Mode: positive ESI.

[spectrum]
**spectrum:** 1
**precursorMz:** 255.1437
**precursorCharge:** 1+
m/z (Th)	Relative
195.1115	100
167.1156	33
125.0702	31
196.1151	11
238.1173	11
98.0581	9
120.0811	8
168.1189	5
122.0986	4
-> Ion formula C11H19N4O3+; adduct and structure open. (p = 0.99). RT = 34 s.
Annotated peaks: m/z 125.0702 C6H9N2O+; m/z 167.1156 C9H15N2O+; m/z 195.1115 C10H15N2O2+; m/z 238.1173 C11H16N3O3+
Structure candidates for C11H18N4O3 [M+H]+, most likely first: NC(O)=NCCCC1NC(=O)C2CCCN2C1=O (in silico) (0.12); not listed (0.88)

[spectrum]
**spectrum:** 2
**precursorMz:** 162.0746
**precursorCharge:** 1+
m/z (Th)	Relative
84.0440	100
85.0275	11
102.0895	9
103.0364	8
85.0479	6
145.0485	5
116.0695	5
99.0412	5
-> C6H11NO4, [M+H]+: Glutamic acid gamma methyl ester or an isomer (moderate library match). O(C)C(=O)CCC(N)C(=O)O. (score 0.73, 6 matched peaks). RT = 16 s.
Annotated peaks: m/z 84.0440 C4H6NO+; m/z 85.0275 C4H5O2+; m/z 116.0695 C5H10NO2+; m/z 145.0485 C6H9O4+

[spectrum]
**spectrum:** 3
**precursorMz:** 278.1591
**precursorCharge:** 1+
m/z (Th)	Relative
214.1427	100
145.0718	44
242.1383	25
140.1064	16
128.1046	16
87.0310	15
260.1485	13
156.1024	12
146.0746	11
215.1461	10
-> Likely formula C12H23NO6 ([M+H]+, ion C12H24NO6+). (p = 0.98). RT = 34 s.
Annotated peaks: m/z 140.1064 C8H14NO+; m/z 214.1427 C11H20NO3+; m/z 242.1383 C12H20NO4+; m/z 260.1485 C12H22NO5+

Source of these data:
Source: Mus musculus
Acquired on: impact
Method: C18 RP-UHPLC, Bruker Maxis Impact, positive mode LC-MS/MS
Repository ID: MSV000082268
